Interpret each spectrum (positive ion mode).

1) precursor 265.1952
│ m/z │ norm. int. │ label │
│ 95.086 │ 96 │ C7H11+ │
│ 105.070 │ 75 │ C8H9+ │
│ 107.086 │ 83 │ C8H11+ │
│ 119.086 │ 92 │ C9H11+ │
│ 133.101 │ 302 │ C10H13+ │
│ 145.101 │ 173 │ C11H13+ │
│ 157.101 │ 92 │ C12H13+ │
│ 169.102 │ 71 │ C13H13+ loss of C7H12 │
│ 171.117 │ 101 │ C13H15+ loss of C7H10 │
│ 181.101 │ 94 │ C14H13+ loss of C6H12 │
│ 195.117 │ 173 │ C15H15+ loss of C5H10 │
│ 209.132 │ 284 │ C16H17+ loss of C4H8 │
│ 223.148 │ 182 │ C17H19+ loss of C3H6 │
│ 265.195 │ 999 │ C20H25+ (precursor) │
ID: The ion is C20H25+. CE 27.5.

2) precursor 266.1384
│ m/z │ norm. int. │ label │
│ 57.071 │ 633 │ C4H9+ │
│ 85.065 │ 391 │ C5H9O+ │
│ 91.055 │ 999 │ C7H7+ │
│ 102.092 │ 348 │ C5H12NO+ │
│ 106.065 │ 93 │ C7H8N+ │
│ 119.049 │ 221 │ C8H7O+ │
│ 136.075 │ 99 │ C8H10NO+ │
│ 147.044 │ 32 │  │
│ 165.054 │ 41 │ C9H9O3+ │
│ 182.081 │ 734 │ C9H12NO3+ loss of C5H8O │
│ 197.038 │ 20 │  │
│ 220.133 │ 22 │  │
│ 266.138 │ 35 │ C14H20NO4+ (precursor) │
ID: The ion is C14H20NO4+. CE 27.5.

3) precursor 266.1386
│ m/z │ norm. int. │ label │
│ 57.071 │ 639 │ C4H9+ │
│ 85.065 │ 428 │ C5H9O+ │
│ 91.055 │ 999 │ C7H7+ │
│ 102.092 │ 368 │ C5H12NO+ │
│ 106.065 │ 92 │ C7H8N+ │
│ 118.066 │ 57 │ C8H8N+ │
│ 119.049 │ 230 │ C8H7O+ │
│ 136.076 │ 79 │ C8H10NO+ │
│ 147.044 │ 64 │ C9H7O2+ │
│ 165.054 │ 31 │  │
│ 182.081 │ 581 │ C9H12NO3+ loss of C5H8O │
│ 196.120 │ 27 │  │
│ 224.151 │ 21 │  │
│ 266.137 │ 62 │ C14H20NO4+ (precursor) │
ID: The ion is C14H20NO4+. CE 27.5.

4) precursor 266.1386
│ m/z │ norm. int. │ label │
│ 57.071 │ 841 │ C4H9+ │
│ 85.065 │ 393 │ C5H9O+ │
│ 91.055 │ 999 │ C7H7+ │
│ 102.092 │ 354 │ C5H12NO+ │
│ 106.066 │ 137 │ C7H8N+ │
│ 118.065 │ 40 │ C8H8N+ │
│ 119.049 │ 219 │ C8H7O+ │
│ 136.076 │ 90 │ C8H10NO+ │
│ 147.044 │ 43 │ C9H7O2+ │
│ 182.081 │ 662 │ C9H12NO3+ loss of C5H8O │
│ 224.153 │ 77 │  │
│ 249.112 │ 39 │  │
│ 251.142 │ 39 │  │
│ 266.136 │ 42 │ C14H20NO4+ (precursor) │
ID: The ion is C14H20NO4+. CE 27.5.

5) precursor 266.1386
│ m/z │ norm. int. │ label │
│ 71.050 │ 136 │ C4H7O+ │
│ 91.055 │ 511 │ C7H7+ │
│ 102.092 │ 999 │ C5H12NO+ │
│ 119.049 │ 109 │ C8H7O+ │
│ 120.081 │ 150 │ C8H10N+ │
│ 132.081 │ 29 │  │
│ 147.044 │ 39 │  │
│ 196.097 │ 245 │ C10H14NO3+ loss of C4H6O │
│ 196.119 │ 24 │  │
│ 210.136 │ 29 │  │
ID: The ion is C14H20NO4+. CE 27.5.

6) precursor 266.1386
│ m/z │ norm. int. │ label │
│ 109.029 │ 27 │  │
│ 117.034 │ 48 │ C8H5O+ │
│ 123.068 │ 176 │ C7H9NO+• │
│ 138.055 │ 127 │ C7H8NO2+ │
│ 145.028 │ 298 │ C9H5O2+ │
│ 150.055 │ 193 │ C8H8NO2+ │
│ 151.063 │ 254 │ C8H9NO2+• │
│ 168.065 │ 999 │ C8H10NO3+ loss of C6H10O │
│ 169.073 │ 39 │  │
│ 177.055 │ 559 │ C10H9O3+ loss of C4H11NO │
│ 220.133 │ 61 │ C13H18NO2+ loss of CH2O2 │
│ 230.117 │ 42 │ C14H16NO2+ loss of 2 H2O │
│ 248.127 │ 70 │ C14H18NO3+ loss of H2O │
│ 266.139 │ 462 │ C14H20NO4+ (precursor) │
ID: The ion is C14H20NO4+. Likely class: Pyridines and derivatives. CE 27.5.

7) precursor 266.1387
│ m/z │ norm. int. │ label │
│ 91.055 │ 162 │ C7H7+ │
│ 119.049 │ 466 │ C8H7O+ │
│ 133.065 │ 71 │ C9H9O+ │
│ 134.096 │ 285 │ C9H12N+ │
│ 136.062 │ 420 │  │
│ 147.044 │ 999 │ C9H7O2+ │
│ 179.070 │ 705 │ C10H11O3+ loss of C4H9NO │
│ 189.055 │ 246 │ C11H9O3+ loss of C3H11NO │
│ 221.080 │ 62 │ C12H13O4+ loss of C2H7N │
│ 234.134 │ 103 │  │
│ 266.138 │ 259 │ C14H20NO4+ (precursor) │
ID: The ion is C14H20NO4+. CE 27.5.

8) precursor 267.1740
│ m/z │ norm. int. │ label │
│ 95.086 │ 79 │ C7H11+ │
│ 105.070 │ 163 │ C8H9+ │
│ 119.086 │ 90 │ C9H11+ │
│ 131.085 │ 101 │ C10H11+ │
│ 143.086 │ 93 │ C11H11+ │
│ 155.086 │ 89 │ C12H11+ │
│ 157.101 │ 88 │ C12H13+ │
│ 169.101 │ 161 │ C13H13+ loss of C6H10O │
│ 183.117 │ 148 │ C14H15+ loss of C5H8O │
│ 197.132 │ 115 │ C15H17+ loss of C4H6O │
│ 211.148 │ 79 │ C16H19+ loss of C3H4O │
│ 225.127 │ 105 │ C16H17O+ loss of C3H6 │
│ 249.163 │ 113 │ C19H21+ loss of H2O │
│ 267.174 │ 999 │ C19H23O+ (precursor) │
ID: The ion is C19H23O+. CE 27.5.

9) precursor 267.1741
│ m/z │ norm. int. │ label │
│ 95.086 │ 83 │ C7H11+ │
│ 119.086 │ 122 │ C9H11+ │
│ 145.101 │ 120 │ C11H13+ │
│ 157.101 │ 88 │ C12H13+ │
│ 159.117 │ 93 │ C12H15+ │
│ 169.101 │ 310 │ C13H13+ loss of C6H10O │
│ 183.117 │ 236 │ C14H15+ loss of C5H8O │
│ 197.132 │ 160 │ C15H17+ loss of C4H6O │
│ 211.112 │ 114 │ C15H15O+ loss of C4H8 │
│ 211.148 │ 102 │ C16H19+ loss of C3H4O │
│ 225.128 │ 167 │ C16H17O+ loss of C3H6 │
│ 225.163 │ 108 │ C17H21+ loss of C2H2O │
│ 239.180 │ 121 │ C18H23+ loss of CO │
│ 267.174 │ 999 │ C19H23O+ (precursor) │
ID: The ion is C19H23O+. CE 27.5.

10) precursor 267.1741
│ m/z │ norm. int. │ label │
│ 105.070 │ 109 │ C8H9+ │
│ 119.086 │ 73 │ C9H11+ │
│ 131.085 │ 67 │ C10H11+ │
│ 143.085 │ 68 │ C11H11+ │
│ 155.085 │ 62 │ C12H11+ │
│ 169.101 │ 80 │ C13H13+ loss of C6H10O │
│ 171.117 │ 71 │ C13H15+ loss of C6H8O │
│ 183.117 │ 104 │ C14H15+ loss of C5H8O │
│ 195.118 │ 77 │ C15H15+ loss of C4H8O │
│ 197.132 │ 117 │ C15H17+ loss of C4H6O │
│ 211.111 │ 88 │ C15H15O+ loss of C4H8 │
│ 225.127 │ 62 │ C16H17O+ loss of C3H6 │
│ 249.164 │ 71 │ C19H21+ loss of H2O │
│ 267.174 │ 999 │ C19H23O+ (precursor) │
ID: The ion is C19H23O+. CE 27.5.

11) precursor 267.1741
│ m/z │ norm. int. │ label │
│ 105.070 │ 187 │ C8H9+ │
│ 119.049 │ 69 │ C8H7O+ │
│ 119.086 │ 77 │ C9H11+ │
│ 131.085 │ 100 │ C10H11+ │
│ 143.085 │ 82 │ C11H11+ │
│ 157.101 │ 72 │ C12H13+ │
│ 169.101 │ 76 │ C13H13+ loss of C6H10O │
│ 183.117 │ 130 │ C14H15+ loss of C5H8O │
│ 197.132 │ 118 │ C15H17+ loss of C4H6O │
│ 207.117 │ 98 │ C16H15+ loss of C3H8O │
│ 209.132 │ 78 │ C16H17+ loss of C3H6O │
│ 211.111 │ 89 │ C15H15O+ loss of C4H8 │
│ 249.163 │ 114 │ C19H21+ loss of H2O │
│ 267.174 │ 999 │ C19H23O+ (precursor) │
ID: The ion is C19H23O+. CE 27.5.

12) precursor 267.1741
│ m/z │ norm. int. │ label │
│ 105.034 │ 340 │ C7H5O+ │
│ 105.070 │ 178 │ C8H9+ │
│ 107.086 │ 74 │ C8H11+ │
│ 119.085 │ 114 │ C9H11+ │
│ 131.086 │ 106 │ C10H11+ │
│ 155.086 │ 77 │ C12H11+ │
│ 157.101 │ 94 │ C12H13+ │
│ 183.117 │ 133 │ C14H15+ loss of C5H8O │
│ 197.132 │ 109 │ C15H17+ loss of C4H6O │
│ 207.117 │ 88 │ C16H15+ loss of C3H8O │
│ 211.112 │ 79 │ C15H15O+ loss of C4H8 │
│ 211.148 │ 91 │ C16H19+ loss of C3H4O │
│ 249.164 │ 99 │ C19H21+ loss of H2O │
│ 267.174 │ 999 │ C19H23O+ (precursor) │
ID: The ion is C19H23O+. CE 27.5.

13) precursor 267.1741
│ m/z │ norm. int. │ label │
│ 157.101 │ 56 │ C12H13+ │
│ 169.101 │ 195 │ C13H13+ loss of C6H10O │
│ 171.116 │ 57 │ C13H15+ loss of C6H8O │
│ 183.116 │ 87 │ C14H15+ loss of C5H8O │
│ 195.117 │ 98 │ C15H15+ loss of C4H8O │
│ 197.134 │ 74 │  │
│ 207.117 │ 85 │ C16H15+ loss of C3H8O │
│ 211.112 │ 87 │ C15H15O+ loss of C4H8 │
│ 225.128 │ 122 │ C16H17O+ loss of C3H6 │
│ 234.140 │ 70 │ C18H18+• │
│ 239.179 │ 92 │ C18H23+ loss of CO │
│ 249.164 │ 101 │ C19H21+ loss of H2O │
│ 252.151 │ 59 │ C18H20O+• │
│ 267.174 │ 999 │ C19H23O+ (precursor) │
ID: The ion is C19H23O+. CE 27.5.

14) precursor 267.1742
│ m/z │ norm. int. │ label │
│ 105.070 │ 29 │ C8H9+ │
│ 133.101 │ 29 │ C10H13+ │
│ 145.101 │ 28 │ C11H13+ │
│ 155.085 │ 31 │ C12H11+ │
│ 169.101 │ 57 │ C13H13+ loss of C6H10O │
│ 171.117 │ 54 │ C13H15+ loss of C6H8O │
│ 183.117 │ 82 │ C14H15+ loss of C5H8O │
│ 197.096 │ 29 │ C14H13O+ loss of C5H10 │
│ 197.132 │ 92 │ C15H17+ loss of C4H6O │
│ 209.132 │ 32 │ C16H17+ loss of C3H6O │
│ 211.111 │ 98 │ C15H15O+ loss of C4H8 │
│ 225.127 │ 89 │ C16H17O+ loss of C3H6 │
│ 252.151 │ 59 │ C18H20O+• │
│ 267.174 │ 999 │ C19H23O+ (precursor) │
ID: The ion is C19H23O+. CE 27.5.

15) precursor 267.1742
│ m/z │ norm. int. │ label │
│ 119.086 │ 51 │ C9H11+ │
│ 121.065 │ 50 │ C8H9O+ │
│ 145.101 │ 58 │ C11H13+ │
│ 147.080 │ 75 │ C10H11O+ │
│ 159.117 │ 56 │ C12H15+ │
│ 171.117 │ 50 │ C13H15+ loss of C6H8O │
│ 183.117 │ 67 │ C14H15+ loss of C5H8O │
│ 197.133 │ 50 │ C15H17+ loss of C4H6O │
│ 199.112 │ 248 │ C14H15O+ loss of C5H8 │
│ 207.116 │ 50 │ C16H15+ loss of C3H8O │
│ 211.112 │ 54 │ C15H15O+ loss of C4H8 │
│ 225.127 │ 51 │ C16H17O+ loss of C3H6 │
│ 249.163 │ 67 │  │
│ 267.174 │ 999 │ C19H23O+ (precursor) │
ID: The ion is C19H23O+. CE 27.5.

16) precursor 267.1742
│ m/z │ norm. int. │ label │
│ 157.101 │ 54 │ C12H13+ │
│ 169.101 │ 213 │ C13H13+ loss of C6H10O │
│ 183.117 │ 91 │ C14H15+ loss of C5H8O │
│ 195.116 │ 51 │ C15H15+ loss of C4H8O │
│ 197.096 │ 57 │ C14H13O+ loss of C5H10 │
│ 197.133 │ 93 │ C15H17+ loss of C4H6O │
│ 207.117 │ 69 │ C16H15+ loss of C3H8O │
│ 209.132 │ 59 │ C16H17+ loss of C3H6O │
│ 211.112 │ 69 │ C15H15O+ loss of C4H8 │
│ 225.127 │ 157 │ C16H17O+ loss of C3H6 │
│ 239.180 │ 107 │ C18H23+ loss of CO │
│ 249.164 │ 86 │ C19H21+ loss of H2O │
│ 252.151 │ 51 │ C18H20O+• │
│ 267.174 │ 999 │ C19H23O+ (precursor) │
ID: The ion is C19H23O+. CE 27.5.

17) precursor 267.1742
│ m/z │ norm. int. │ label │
│ 105.070 │ 659 │ C8H9+ │
│ 107.086 │ 248 │ C8H11+ │
│ 119.086 │ 109 │ C9H11+ │
│ 121.101 │ 110 │ C9H13+ │
│ 131.086 │ 190 │ C10H11+ │
│ 143.086 │ 241 │ C11H11+ │
│ 145.101 │ 202 │ C11H13+ │
│ 157.101 │ 221 │ C12H13+ │
│ 169.101 │ 259 │ C13H13+ loss of C6H10O │
│ 183.117 │ 681 │ C14H15+ loss of C5H8O │
│ 197.133 │ 224 │ C15H17+ loss of C4H6O │
│ 211.148 │ 262 │ C16H19+ loss of C3H4O │
│ 249.164 │ 246 │ C19H21+ loss of H2O │
│ 267.174 │ 999 │ C19H23O+ (precursor) │
ID: The ion is C19H23O+. CE 27.5.

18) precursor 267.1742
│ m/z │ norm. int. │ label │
│ 91.055 │ 91 │ C7H7+ │
│ 95.086 │ 65 │ C7H11+ │
│ 157.101 │ 78 │ C12H13+ │
│ 169.101 │ 112 │ C13H13+ loss of C6H10O │
│ 171.116 │ 88 │ C13H15+ loss of C6H8O │
│ 183.117 │ 110 │ C14H15+ loss of C5H8O │
│ 197.132 │ 104 │ C15H17+ loss of C4H6O │
│ 207.117 │ 77 │ C16H15+ loss of C3H8O │
│ 209.132 │ 66 │ C16H17+ loss of C3H6O │
│ 211.111 │ 92 │ C15H15O+ loss of C4H8 │
│ 211.148 │ 82 │ C16H19+ loss of C3H4O │
│ 225.127 │ 134 │ C16H17O+ loss of C3H6 │
│ 249.164 │ 72 │ C19H21+ loss of H2O │
│ 267.174 │ 999 │ C19H23O+ (precursor) │
ID: The ion is C19H23O+. CE 27.5.

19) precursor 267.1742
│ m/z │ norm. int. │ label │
│ 91.055 │ 90 │ C7H7+ │
│ 119.086 │ 92 │ C9H11+ │
│ 145.101 │ 111 │ C11H13+ │
│ 157.101 │ 101 │ C12H13+ │
│ 169.101 │ 203 │ C13H13+ loss of C6H10O │
│ 171.117 │ 114 │ C13H15+ loss of C6H8O │
│ 183.117 │ 183 │ C14H15+ loss of C5H8O │
│ 197.133 │ 176 │ C15H17+ loss of C4H6O │
│ 211.112 │ 92 │ C15H15O+ loss of C4H8 │
│ 225.128 │ 133 │ C16H17O+ loss of C3H6 │
│ 225.164 │ 96 │ C17H21+ loss of C2H2O │
│ 239.180 │ 91 │ C18H23+ loss of CO │
│ 249.164 │ 106 │ C19H21+ loss of H2O │
│ 267.174 │ 999 │ C19H23O+ (precursor) │
ID: The ion is C19H23O+. CE 27.5.

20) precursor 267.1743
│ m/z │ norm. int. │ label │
│ 95.086 │ 58 │ C7H11+ │
│ 105.070 │ 56 │ C8H9+ │
│ 131.086 │ 71 │ C10H11+ │
│ 157.102 │ 67 │ C12H13+ │
│ 169.101 │ 97 │ C13H13+ loss of C6H10O │
│ 183.117 │ 85 │ C14H15+ loss of C5H8O │
│ 197.132 │ 72 │ C15H17+ loss of C4H6O │
│ 211.111 │ 78 │ C15H15O+ loss of C4H8 │
│ 211.148 │ 62 │ C16H19+ loss of C3H4O │
│ 225.128 │ 79 │ C16H17O+ loss of C3H6 │
│ 225.164 │ 57 │ C17H21+ loss of C2H2O │
│ 239.179 │ 61 │ C18H23+ loss of CO │
│ 249.165 │ 61 │ C19H21+ loss of H2O │
│ 267.174 │ 999 │ C19H23O+ (precursor) │
ID: The ion is C19H23O+. CE 27.5.

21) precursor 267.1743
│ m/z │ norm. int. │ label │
│ 107.086 │ 48 │ C8H11+ │
│ 155.086 │ 65 │ C12H11+ │
│ 157.101 │ 56 │ C12H13+ │
│ 169.101 │ 73 │ C13H13+ loss of C6H10O │
│ 171.117 │ 55 │ C13H15+ loss of C6H8O │
│ 183.118 │ 82 │ C14H15+ loss of C5H8O │
│ 197.133 │ 112 │ C15H17+ loss of C4H6O │
│ 207.117 │ 73 │ C16H15+ loss of C3H8O │
│ 211.112 │ 81 │ C15H15O+ loss of C4H8 │
│ 211.149 │ 101 │ C16H19+ loss of C3H4O │
│ 225.127 │ 88 │ C16H17O+ loss of C3H6 │
│ 239.180 │ 76 │ C18H23+ loss of CO │
│ 249.164 │ 60 │ C19H21+ loss of H2O │
│ 267.174 │ 999 │ C19H23O+ (precursor) │
ID: The ion is C19H23O+. CE 27.5.

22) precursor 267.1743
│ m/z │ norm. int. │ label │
│ 105.070 │ 156 │ C8H9+ │
│ 107.086 │ 137 │ C8H11+ │
│ 119.086 │ 104 │ C9H11+ │
│ 133.101 │ 83 │ C10H13+ │
│ 143.085 │ 85 │ C11H11+ │
│ 169.101 │ 105 │ C13H13+ loss of C6H10O │
│ 183.117 │ 224 │ C14H15+ loss of C5H8O │
│ 197.132 │ 91 │ C15H17+ loss of C4H6O │
│ 211.112 │ 76 │ C15H15O+ loss of C4H8 │
│ 225.128 │ 112 │ C16H17O+ loss of C3H6 │
│ 234.140 │ 79 │ C18H18+• │
│ 239.179 │ 83 │ C18H23+ loss of CO │
│ 249.164 │ 89 │ C19H21+ loss of H2O │
│ 267.174 │ 999 │ C19H23O+ (precursor) │
ID: The ion is C19H23O+. CE 27.5.

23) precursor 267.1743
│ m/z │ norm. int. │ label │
│ 105.070 │ 606 │ C8H9+ │
│ 107.086 │ 296 │ C8H11+ │
│ 119.086 │ 166 │ C9H11+ │
│ 121.101 │ 240 │ C9H13+ │
│ 131.086 │ 276 │ C10H11+ │
│ 143.085 │ 228 │ C11H11+ │
│ 155.086 │ 176 │ C12H11+ │
│ 157.102 │ 235 │ C12H13+ │
│ 169.101 │ 181 │ C13H13+ loss of C6H10O │
│ 183.117 │ 800 │ C14H15+ loss of C5H8O │
│ 197.132 │ 245 │ C15H17+ loss of C4H6O │
│ 207.117 │ 185 │ C16H15+ loss of C3H8O │
│ 249.164 │ 251 │ C19H21+ loss of H2O │
│ 267.174 │ 999 │ C19H23O+ (precursor) │
ID: The ion is C19H23O+. CE 27.5.

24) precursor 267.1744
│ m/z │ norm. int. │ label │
│ 97.065 │ 73 │ C6H9O+ │
│ 119.086 │ 51 │ C9H11+ │
│ 147.080 │ 86 │ C10H11O+ │
│ 157.101 │ 54 │ C12H13+ │
│ 159.117 │ 72 │ C12H15+ │
│ 183.117 │ 67 │ C14H15+ loss of C5H8O │
│ 197.133 │ 63 │ C15H17+ loss of C4H6O │
│ 199.112 │ 255 │ C14H15O+ loss of C5H8 │
│ 211.111 │ 61 │ C15H15O+ loss of C4H8 │
│ 225.127 │ 80 │ C16H17O+ loss of C3H6 │
│ 239.180 │ 61 │ C18H23+ loss of CO │
│ 249.164 │ 78 │ C19H21+ loss of H2O │
│ 252.151 │ 51 │ C18H20O+• │
│ 267.174 │ 999 │ C19H23O+ (precursor) │
ID: The ion is C19H23O+. CE 27.5.

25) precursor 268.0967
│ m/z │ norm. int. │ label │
│ 91.055 │ 21 │  │
│ 95.050 │ 35 │  │
│ 105.034 │ 999 │ C7H5O+ │
│ 118.065 │ 98 │ C8H8N+ │
│ 119.049 │ 23 │  │
│ 240.102 │ 127 │ C15H14NO2+ loss of CO │
│ 268.097 │ 46 │ C16H14NO3+ (precursor) │
ID: The ion is C16H14NO3+. CE 27.5.

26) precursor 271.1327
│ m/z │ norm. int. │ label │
│ 155.085 │ 267 │ C12H11+ │
│ 169.101 │ 212 │ C13H13+ │
│ 183.080 │ 195 │ C13H11O+ loss of C4H8O2 │
│ 196.088 │ 158 │ C14H12O+• │
│ 197.096 │ 221 │ C14H13O+ loss of C3H6O2 │
│ 197.132 │ 322 │ C15H17+ loss of C2H2O3 │
│ 207.117 │ 233 │ C16H15+ loss of CH2O2 + H2O │
│ 209.096 │ 276 │ C15H13O+ loss of C2H6O2 │
│ 210.104 │ 244 │ C15H14O+• │
│ 211.076 │ 183 │ C14H11O2+ loss of C3H8O │
│ 211.112 │ 299 │ C15H15O+ loss of C2H4O2 │
│ 225.127 │ 470 │ C16H17O+ loss of CH2O2 │
│ 253.122 │ 800 │ C17H17O2+ loss of H2O │
│ 271.133 │ 999 │ C17H19O3+ (precursor) │
ID: The ion is C17H19O3+. CE 27.5.

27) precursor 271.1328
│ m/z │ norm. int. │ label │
│ 155.086 │ 91 │ C12H11+ │
│ 159.081 │ 105 │ C11H11O+ │
│ 169.101 │ 121 │ C13H13+ │
│ 179.085 │ 121 │ C14H11+ loss of C3H8O3 │
│ 183.117 │ 109 │ C14H15+ loss of C3H4O3 │
│ 196.088 │ 76 │  │
│ 197.096 │ 642 │ C14H13O+ loss of C3H6O2 │
│ 198.104 │ 461 │ C14H14O+• │
│ 211.112 │ 999 │ C15H15O+ loss of C2H4O2 │
│ 225.127 │ 433 │ C16H17O+ loss of CH2O2 │
│ 230.248 │ 55 │  │
│ 235.112 │ 54 │ C17H15O+ loss of 2 H2O │
│ 253.122 │ 165 │ C17H17O2+ loss of H2O │
│ 271.133 │ 904 │ C17H19O3+ (precursor) │
ID: The ion is C17H19O3+. CE 27.5.

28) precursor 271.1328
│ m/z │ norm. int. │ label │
│ 155.085 │ 57 │ C12H11+ │
│ 159.080 │ 74 │ C11H11O+ │
│ 169.100 │ 100 │  │
│ 179.086 │ 88 │ C14H11+ loss of C3H8O3 │
│ 183.117 │ 81 │ C14H15+ loss of C3H4O3 │
│ 197.096 │ 574 │ C14H13O+ loss of C3H6O2 │
│ 198.104 │ 387 │ C14H14O+• │
│ 207.117 │ 83 │ C16H15+ loss of CH2O2 + H2O │
│ 210.104 │ 58 │  │
│ 211.112 │ 985 │ C15H15O+ loss of C2H4O2 │
│ 225.127 │ 460 │ C16H17O+ loss of CH2O2 │
│ 235.111 │ 85 │ C17H15O+ loss of 2 H2O │
│ 253.122 │ 146 │ C17H17O2+ loss of H2O │
│ 271.133 │ 999 │ C17H19O3+ (precursor) │
ID: The ion is C17H19O3+. CE 27.5.

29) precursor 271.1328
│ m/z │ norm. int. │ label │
│ 71.050 │ 75 │ C4H7O+ │
│ 155.086 │ 132 │ C12H11+ │
│ 169.101 │ 382 │ C13H13+ │
│ 179.085 │ 84 │ C14H11+ loss of C3H8O3 │
│ 183.117 │ 364 │ C14H15+ loss of C3H4O3 │
│ 197.096 │ 504 │ C14H13O+ loss of C3H6O2 │
│ 197.132 │ 333 │ C15H17+ loss of C2H2O3 │
│ 198.104 │ 297 │ C14H14O+• │
│ 207.117 │ 73 │ C16H15+ loss of CH2O2 + H2O │
│ 211.112 │ 869 │ C15H15O+ loss of C2H4O2 │
│ 215.107 │ 92 │ C14H15O2+ loss of C3H4O │
│ 225.127 │ 615 │ C16H17O+ loss of CH2O2 │
│ 253.122 │ 169 │ C17H17O2+ loss of H2O │
│ 271.133 │ 999 │ C17H19O3+ (precursor) │
ID: The ion is C17H19O3+. CE 27.5.

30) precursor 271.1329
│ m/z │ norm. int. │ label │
│ 169.101 │ 139 │ C13H13+ │
│ 181.101 │ 127 │ C14H13+ loss of C3H6O3 │
│ 182.109 │ 84 │ C14H14+• │
│ 197.096 │ 120 │ C14H13O+ loss of C3H6O2 │
│ 197.132 │ 129 │ C15H17+ loss of C2H2O3 │
│ 199.112 │ 223 │ C14H15O+ loss of C3H4O2 │
│ 207.117 │ 87 │ C16H15+ loss of CH2O2 + H2O │
│ 210.104 │ 91 │ C15H14O+• │
│ 211.111 │ 113 │ C15H15O+ loss of C2H4O2 │
│ 225.128 │ 214 │ C16H17O+ loss of CH2O2 │
│ 227.107 │ 184 │ C15H15O2+ loss of C2H4O │
│ 253.122 │ 169 │ C17H17O2+ loss of H2O │
│ 256.110 │ 123 │ C16H16O3+• │
│ 271.133 │ 999 │ C17H19O3+ (precursor) │
ID: The ion is C17H19O3+. CE 27.5.

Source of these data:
Source given for the study: Taxus wallichiana var. chinensis
Instrument: Q Exactive
Dataset: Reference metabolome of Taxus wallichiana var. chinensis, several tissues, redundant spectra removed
